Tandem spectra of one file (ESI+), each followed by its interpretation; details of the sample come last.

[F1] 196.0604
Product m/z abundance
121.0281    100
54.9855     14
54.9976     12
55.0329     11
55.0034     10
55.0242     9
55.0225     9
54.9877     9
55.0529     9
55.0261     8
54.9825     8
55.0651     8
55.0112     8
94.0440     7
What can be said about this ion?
Composition C9H10NO4+; not identified further. Confidence 0.99. RT 3.2 min.
Fragment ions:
- 121.0281 C7H5O2+

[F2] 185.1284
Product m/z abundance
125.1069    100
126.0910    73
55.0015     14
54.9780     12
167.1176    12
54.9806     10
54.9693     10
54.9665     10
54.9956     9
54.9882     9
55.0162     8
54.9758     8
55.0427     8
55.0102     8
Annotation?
Ion C9H17N2O2+, likely [M+H]+ of C9H16N2O2; structure open. Confidence 0.97. RT 3.4 min.
Fragment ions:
- 125.1069 C7H13N2+
- 126.0910 C7H12NO+
- 167.1176 C9H15N2O+
Possible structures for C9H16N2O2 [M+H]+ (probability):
- 0.45 N-[3-(2-oxopyrrolidin-1-yl)propyl]acetamide, CC(=O)NCCCN1CCCC1=O
- 0.55 not listed

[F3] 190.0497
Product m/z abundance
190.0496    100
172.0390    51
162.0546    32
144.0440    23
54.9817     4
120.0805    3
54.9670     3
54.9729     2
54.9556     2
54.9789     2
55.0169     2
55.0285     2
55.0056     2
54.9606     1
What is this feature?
Ion C10H8NO3+, likely [M+H]+ of C10H7NO3; structure open. Confidence 0.92. RT 4.2 min.
Fragment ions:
- 144.0440 C9H6NO+
- 162.0546 C9H8NO2+
- 172.0390 C10H6NO2+
- 190.0496 precursor

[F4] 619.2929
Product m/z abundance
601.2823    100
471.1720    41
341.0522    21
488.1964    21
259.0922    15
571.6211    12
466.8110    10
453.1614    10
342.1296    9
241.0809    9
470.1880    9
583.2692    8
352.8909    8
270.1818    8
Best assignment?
Not annotated. RT 4.4 min.

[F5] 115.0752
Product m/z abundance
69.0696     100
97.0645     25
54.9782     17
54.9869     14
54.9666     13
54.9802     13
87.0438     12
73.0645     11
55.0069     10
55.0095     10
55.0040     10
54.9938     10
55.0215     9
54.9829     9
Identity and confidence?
Composition C6H11O2+; not identified further. Likely class: Lactones. Confidence 1.00. RT 4.6 min.
Fragment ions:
- 69.0696 C5H9+
- 73.0645 C4H9O+
- 87.0438 C4H7O2+
- 97.0645 C6H9O+
Possible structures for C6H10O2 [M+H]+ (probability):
- 0.46 Caprolactone, O=C1CCCCCO1
- 0.10 5-Hexanolide, CC1CCCC(=O)O1
- 0.03 Gamma-Caprolactone, CCC1CCC(=O)O1
- 0.41 not listed

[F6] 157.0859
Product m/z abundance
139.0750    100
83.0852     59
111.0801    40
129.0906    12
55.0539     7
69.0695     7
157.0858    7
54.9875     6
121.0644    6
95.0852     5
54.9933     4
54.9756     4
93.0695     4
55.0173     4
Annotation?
Composition C8H13O3+; not identified further. Confidence 1.00. RT 4.7 min.
Fragment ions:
- 55.0539 C4H7+
- 69.0695 C5H9+
- 83.0852 C6H11+
- 93.0695 C7H9+
- 95.0852 C7H11+
- 111.0801 C7H11O+
- 121.0644 C8H9O+
- 129.0906 C7H13O2+
- 139.0750 C8H11O2+
- 157.0858 precursor

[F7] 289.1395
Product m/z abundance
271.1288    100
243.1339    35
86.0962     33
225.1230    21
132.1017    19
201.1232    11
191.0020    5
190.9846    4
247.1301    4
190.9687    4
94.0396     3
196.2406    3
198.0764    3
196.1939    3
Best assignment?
Ion C12H21N2O6+, likely [M+H]+ of C12H20N2O6; structure open. Likely class: Carboxylic acids and derivatives. Confidence 0.96. RT 4.9 min.
Fragment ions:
- 86.0962 C5H12N+
- 132.1017 C6H14NO2+
- 201.1232 C9H17N2O3+
- 225.1230 C11H17N2O3+
- 243.1339 C11H19N2O4+
- 271.1288 C12H19N2O5+

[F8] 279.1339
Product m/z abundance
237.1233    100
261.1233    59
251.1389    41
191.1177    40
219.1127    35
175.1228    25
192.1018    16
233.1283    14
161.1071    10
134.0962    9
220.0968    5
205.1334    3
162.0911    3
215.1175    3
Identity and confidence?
Ion C14H19N2O4+, likely [M+H]+ of C14H18N2O4; structure open. Confidence 0.95. RT 5.1 min.
Fragment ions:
- 134.0962 C9H12N+
- 161.1071 C10H13N2+
- 175.1228 C11H15N2+
- 191.1177 C11H15N2O+
- 192.1018 C11H14NO2+
- 219.1127 C12H15N2O2+
- 220.0968 C12H14NO3+
- 233.1283 C13H17N2O2+
- 237.1233 C12H17N2O3+
- 251.1389 C13H19N2O3+
- 261.1233 C14H17N2O3+

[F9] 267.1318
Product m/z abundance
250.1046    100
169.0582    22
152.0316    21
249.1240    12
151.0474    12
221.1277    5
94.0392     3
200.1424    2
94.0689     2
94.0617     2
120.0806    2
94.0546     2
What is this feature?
Ion C11H20N2NaO4+, likely [M+Na]+ of C11H20N2O4; structure open. Confidence 0.95. RT 5.4 min.
Fragment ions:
- 151.0474 C5H8N2NaO2+
- 152.0316 C5H7NNaO3+
- 169.0582 C5H10N2NaO3+
- 250.1046 C11H17NNaO4+
Possible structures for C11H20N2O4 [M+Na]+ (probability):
- 0.11 isocaproylglutamine, CC(C)CCC(=O)NC(CCC(N)=O)C(=O)O
- 0.09 hexanoylglutamine, CCCCCC(=O)NC(CCC(N)=O)C(=O)O
- 0.80 not listed

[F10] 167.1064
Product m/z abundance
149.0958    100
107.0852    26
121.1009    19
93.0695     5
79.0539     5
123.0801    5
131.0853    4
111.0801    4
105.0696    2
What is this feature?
Composition C10H15O2+; not identified further. Confidence 1.00. RT 5.4 min.
Fragment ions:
- 79.0539 C6H7+
- 93.0695 C7H9+
- 107.0852 C8H11+
- 121.1009 C9H13+
- 123.0801 C8H11O+
- 149.0958 C10H13O+

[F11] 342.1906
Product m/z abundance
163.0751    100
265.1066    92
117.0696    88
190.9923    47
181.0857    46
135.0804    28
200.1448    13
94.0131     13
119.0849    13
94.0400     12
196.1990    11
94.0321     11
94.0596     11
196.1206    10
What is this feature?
Composition C17H28NO6+; not identified further. Confidence 0.96. RT 5.4 min.
Fragment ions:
- 94.0131 CH4NO4+
- 117.0696 C9H9+
- 119.0849 C9H11+
- 135.0804 C9H11O+
- 163.0751 C10H11O2+
- 181.0857 C10H13O3+
- 265.1066 C14H17O5+

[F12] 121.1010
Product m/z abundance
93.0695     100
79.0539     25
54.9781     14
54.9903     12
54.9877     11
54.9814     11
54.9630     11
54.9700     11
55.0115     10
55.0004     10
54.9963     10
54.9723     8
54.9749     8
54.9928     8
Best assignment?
Composition C9H13+; not identified further. Confidence 1.00. RT 5.4 min.
Fragment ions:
- 79.0539 C6H7+
- 93.0695 C7H9+

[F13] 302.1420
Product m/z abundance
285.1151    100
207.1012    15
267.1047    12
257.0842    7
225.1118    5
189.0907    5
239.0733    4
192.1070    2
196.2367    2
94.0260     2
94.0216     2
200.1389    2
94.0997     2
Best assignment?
Tentative composition C14H24NO4S+. Confidence 0.57. RT 5.8 min.
Fragment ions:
- 189.0907 C12H13O2+
- 207.1012 C12H15O3+
- 225.1118 C12H17O4+
- 257.0842 C12H17O4S+
- 267.1047 C14H19O3S+
- 285.1151 C14H21O4S+

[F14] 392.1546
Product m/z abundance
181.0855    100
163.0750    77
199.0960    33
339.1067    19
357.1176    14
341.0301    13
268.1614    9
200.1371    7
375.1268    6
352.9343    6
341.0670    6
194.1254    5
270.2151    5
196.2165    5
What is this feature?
Ion C16H26NO10+, likely [M+NH4]+ of C16H22O10; structure open. Confidence 0.95. RT 5.8 min.
Fragment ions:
- 163.0750 C10H11O2+
- 181.0855 C10H13O3+
- 199.0960 C10H15O4+
- 339.1067 C16H19O8+
- 357.1176 C16H21O9+
- 375.1268 C16H23O10+

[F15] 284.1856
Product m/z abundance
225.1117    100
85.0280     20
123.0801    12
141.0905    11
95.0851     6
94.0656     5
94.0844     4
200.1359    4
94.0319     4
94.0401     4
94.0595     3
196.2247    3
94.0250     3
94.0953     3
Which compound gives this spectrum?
Composition C15H26NO4+; not identified further. Likely class: Fatty Acyls. Confidence 0.98. RT 6.0 min.
Fragment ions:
- 85.0280 C4H5O2+
- 94.0656 C6H8N+
- 95.0851 C7H11+
- 123.0801 C8H11O+
- 141.0905 C8H13O2+
- 225.1117 C12H17O4+

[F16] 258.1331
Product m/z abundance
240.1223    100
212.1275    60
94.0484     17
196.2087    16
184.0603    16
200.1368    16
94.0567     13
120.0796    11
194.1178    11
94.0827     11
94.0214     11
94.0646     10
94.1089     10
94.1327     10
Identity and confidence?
Composition C12H20NO5+; not identified further. Confidence 0.98. RT 6.1 min.
Fragment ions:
- 94.0646 C6H8N+
- 120.0796 C8H10N+
- 184.0603 C8H10NO4+
- 194.1178 C11H16NO2+
- 212.1275 C11H18NO3+
- 240.1223 C12H18NO4+

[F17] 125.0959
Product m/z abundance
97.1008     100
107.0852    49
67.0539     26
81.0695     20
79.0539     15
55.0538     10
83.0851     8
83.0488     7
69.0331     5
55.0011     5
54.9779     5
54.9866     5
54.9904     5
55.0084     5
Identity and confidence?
Composition C8H13O+; not identified further. Confidence 0.99. RT 6.3 min.
Fragment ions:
- 55.0538 C4H7+
- 67.0539 C5H7+
- 69.0331 C4H5O+
- 79.0539 C6H7+
- 81.0695 C6H9+
- 83.0488 C5H7O+
- 83.0851 C6H11+
- 97.1008 C7H13+
- 107.0852 C8H11+

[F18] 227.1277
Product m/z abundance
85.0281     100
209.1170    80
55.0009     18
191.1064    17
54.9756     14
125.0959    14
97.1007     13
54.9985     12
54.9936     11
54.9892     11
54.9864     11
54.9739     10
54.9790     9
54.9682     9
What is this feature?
Composition C12H19O4+; not identified further. Confidence 0.99. RT 6.6 min.
Fragment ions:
- 85.0281 C4H5O2+
- 97.1007 C7H13+
- 125.0959 C8H13O+
- 191.1064 C12H15O2+
- 209.1170 C12H17O3+

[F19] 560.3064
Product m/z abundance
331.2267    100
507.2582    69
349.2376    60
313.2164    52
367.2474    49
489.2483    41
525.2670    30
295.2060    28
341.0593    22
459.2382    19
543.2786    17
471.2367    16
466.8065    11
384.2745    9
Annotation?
Ion C27H46NO11+, likely [M+NH4]+ of C27H42O11; structure open. Likely class: Steroids and steroid derivatives. Confidence 0.98. RT 6.8 min.
Fragment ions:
- 295.2060 C21H27O+
- 331.2267 C21H31O3+
- 349.2376 C21H33O4+
- 367.2474 C21H35O5+
- 384.2745 C21H38NO5+
- 459.2382 C26H35O7+
- 471.2367 C27H35O7+
- 489.2483 C27H37O8+
- 507.2582 C27H39O9+
- 525.2670 C27H41O10+
- 543.2786 C27H43O11+
Possible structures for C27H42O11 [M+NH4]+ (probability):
- 0.27 Cortolone-3-glucuronide, CC12CC(OC3OC(C(=O)O)C(O)C(O)C3O)CCC1CCC1C2C(=O)CC2(C)C1CCC2(O)C(O)CO
- 0.12 CC12CCC(O)CC1CCC1C2C(O)CC2(C)C1CCC2(O)C(=O)COC1OC(C(=O)O)C(O)C(O)C1O
- 0.10 CC12CCC(OC3OC(C(=O)O)C(O)C(O)C3O)CC1CCC1C2C(=O)CC2(C)C1CCC2(O)C(O)CO
- 0.03 CC12CC(=O)C(OC3OC(C(=O)O)C(O)C(O)C3O)CC1CCC1C2C(O)CC2(C)C1CCC2(O)CCO
- 0.48 not listed

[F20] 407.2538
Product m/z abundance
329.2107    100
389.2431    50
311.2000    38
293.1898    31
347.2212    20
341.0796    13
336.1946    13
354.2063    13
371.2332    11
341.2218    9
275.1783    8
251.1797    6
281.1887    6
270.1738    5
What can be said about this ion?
Ion C22H35N2O5+, likely [M+H]+ of C22H34N2O5; structure open. Likely class: Steroids and steroid derivatives. Confidence 0.92. RT 6.8 min.
Fragment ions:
- 251.1797 C19H23+
- 275.1783 C21H23+
- 281.1887 C20H25O+
- 293.1898 C21H25O+
- 311.2000 C21H27O2+
- 329.2107 C21H29O3+
- 336.1946 C22H26NO2+
- 341.2218 C21H29N2O2+
- 347.2212 C21H31O4+
- 354.2063 C22H28NO3+
- 371.2332 C22H31N2O3+
- 389.2431 C22H33N2O4+

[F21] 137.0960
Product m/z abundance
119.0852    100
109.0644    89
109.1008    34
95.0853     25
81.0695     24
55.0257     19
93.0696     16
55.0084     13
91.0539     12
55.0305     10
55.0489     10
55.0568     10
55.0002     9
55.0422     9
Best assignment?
Composition C9H13O+; not identified further. Confidence 1.00. RT 6.9 min.
Fragment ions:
- 81.0695 C6H9+
- 91.0539 C7H7+
- 93.0696 C7H9+
- 95.0853 C7H11+
- 109.0644 C7H9O+
- 109.1008 C8H13+
- 119.0852 C9H11+

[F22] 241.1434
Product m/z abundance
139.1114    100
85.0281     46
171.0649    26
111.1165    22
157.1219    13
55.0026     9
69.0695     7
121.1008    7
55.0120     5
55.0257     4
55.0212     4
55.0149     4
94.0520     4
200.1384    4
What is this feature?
Composition C13H21O4+; not identified further. Confidence 0.98. RT 7.0 min.
Fragment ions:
- 69.0695 C5H9+
- 85.0281 C4H5O2+
- 111.1165 C8H15+
- 121.1008 C9H13+
- 139.1114 C9H15O+
- 157.1219 C9H17O2+
- 171.0649 C8H11O4+

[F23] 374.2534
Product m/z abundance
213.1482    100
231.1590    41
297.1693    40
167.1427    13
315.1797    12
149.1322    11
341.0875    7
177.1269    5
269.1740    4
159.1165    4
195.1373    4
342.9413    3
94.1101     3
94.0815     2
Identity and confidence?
Composition C19H36NO6+; not identified further. Confidence 1.00. RT 7.1 min.
Fragment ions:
- 149.1322 C11H17+
- 167.1427 C11H19O+
- 177.1269 C12H17O+
- 213.1482 C12H21O3+
- 231.1590 C12H23O4+
- 269.1740 C15H25O4+
- 297.1693 C16H25O5+
- 315.1797 C16H27O6+

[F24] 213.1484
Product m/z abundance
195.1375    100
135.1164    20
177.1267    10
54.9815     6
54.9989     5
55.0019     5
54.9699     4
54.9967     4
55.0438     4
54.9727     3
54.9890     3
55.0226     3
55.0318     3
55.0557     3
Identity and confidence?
Ion C12H21O3+, likely [M+H]+ of C12H20O3; structure open. Confidence 0.96. RT 7.3 min.
Fragment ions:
- 135.1164 C10H15+
- 177.1267 C12H17O+
- 195.1375 C12H19O2+

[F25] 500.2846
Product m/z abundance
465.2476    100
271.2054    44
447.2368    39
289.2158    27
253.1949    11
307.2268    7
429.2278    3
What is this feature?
Ion C25H42NO9+, likely [M+NH4]+ of C25H38O9; structure open. Confidence 0.97. RT 7.4 min.
Fragment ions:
- 253.1949 C19H25+
- 271.2054 C19H27O+
- 289.2158 C19H29O2+
- 307.2268 C19H31O3+
- 447.2368 C25H35O7+
- 465.2476 C25H37O8+
Possible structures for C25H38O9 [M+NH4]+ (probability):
- 0.29 11-beta-hydroxyandrosterone-3-glucuronide, CC12CC(O)C3C(CCC4CC(OC5OC(C(=O)O)C(O)C(O)C5O)CCC43C)C1CCC2=O
- 0.05 CC12CC(O)C3C(CCC4CC(OC(=O)C(O)C(O)C(O)C(O)C=O)CCC43C)C1CCC2=O
- 0.66 not listed

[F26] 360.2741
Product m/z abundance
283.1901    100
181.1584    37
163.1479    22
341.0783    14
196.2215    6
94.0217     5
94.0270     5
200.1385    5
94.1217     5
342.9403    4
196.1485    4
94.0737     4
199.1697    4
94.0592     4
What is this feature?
Composition C19H38NO5+; not identified further. Confidence 0.91. RT 7.4 min.
Fragment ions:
- 163.1479 C12H19+
- 181.1584 C12H21O+
- 283.1901 C16H27O4+

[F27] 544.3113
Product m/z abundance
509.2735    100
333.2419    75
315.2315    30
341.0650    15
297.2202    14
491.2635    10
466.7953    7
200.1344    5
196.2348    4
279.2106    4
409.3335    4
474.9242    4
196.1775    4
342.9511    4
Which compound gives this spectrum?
Ion C27H46NO10+, likely [M+NH4]+ of C27H42O10; structure open. Likely class: Steroids and steroid derivatives. Confidence 0.96. RT 7.6 min.
Fragment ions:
- 279.2106 C21H27+
- 297.2202 C21H29O+
- 315.2315 C21H31O2+
- 333.2419 C21H33O3+
- 491.2635 C27H39O8+
- 509.2735 C27H41O9+

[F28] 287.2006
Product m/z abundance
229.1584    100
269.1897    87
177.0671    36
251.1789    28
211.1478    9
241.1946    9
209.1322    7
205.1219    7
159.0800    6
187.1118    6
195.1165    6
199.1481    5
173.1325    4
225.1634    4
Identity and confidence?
Ion C19H27O2+, likely [M+H]+ of C19H26O2; structure open. Confidence 0.91. RT 7.7 min.
Fragment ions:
- 159.0800 C11H11O+
- 187.1118 C13H15O+
- 199.1481 C15H19+
- 205.1219 C13H17O2+
- 209.1322 C16H17+
- 211.1478 C16H19+
- 229.1584 C16H21O+
- 241.1946 C18H25+
- 251.1789 C19H23+
- 269.1897 C19H25O+

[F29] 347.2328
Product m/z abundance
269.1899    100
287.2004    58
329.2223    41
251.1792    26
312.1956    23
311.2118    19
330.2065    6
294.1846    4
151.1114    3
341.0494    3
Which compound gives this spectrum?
Ion C20H31N2O3+, likely [M+H]+ of C20H30N2O3; structure open. Confidence 0.93. RT 8.0 min.
Fragment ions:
- 251.1792 C19H23+
- 269.1899 C19H25O+
- 287.2004 C19H27O2+
- 294.1846 C20H24NO+
- 311.2118 C20H27N2O+
- 312.1956 C20H26NO2+
- 329.2223 C20H29N2O2+
- 330.2065 C20H28NO3+
Possible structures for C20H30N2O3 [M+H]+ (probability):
- 0.15 CC12CC(O)C3C(CCC4=CC(NC(N)=O)CCC43C)C1CCC2=O
- 0.85 not listed

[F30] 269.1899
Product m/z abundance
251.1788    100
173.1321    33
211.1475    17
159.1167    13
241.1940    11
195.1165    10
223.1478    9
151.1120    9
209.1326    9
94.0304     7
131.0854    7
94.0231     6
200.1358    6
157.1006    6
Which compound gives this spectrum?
Tentative composition C19H25O+. Confidence 0.85. May be an in-source fragment of F29. RT 8.0 min.
Fragment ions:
- 131.0854 C10H11+
- 151.1120 C10H15O+
- 157.1006 C12H13+
- 159.1167 C12H15+
- 173.1321 C13H17+
- 195.1165 C15H15+
- 209.1326 C16H17+
- 211.1475 C16H19+
- 223.1478 C17H19+
- 241.1940 C18H25+
- 251.1788 C19H23+

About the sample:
Organism or sample type: Homo sapiens
Instrument: LTQ Orbitrap
This injection: method: positive ionization, DDA, LTQ Orbitrap; time: 48 h; material: urine; treatment: blueberry (Vaccinium corymbosum) supplement
Study: FBMN Bilberry Blueberry Intervention Human Trial Urine
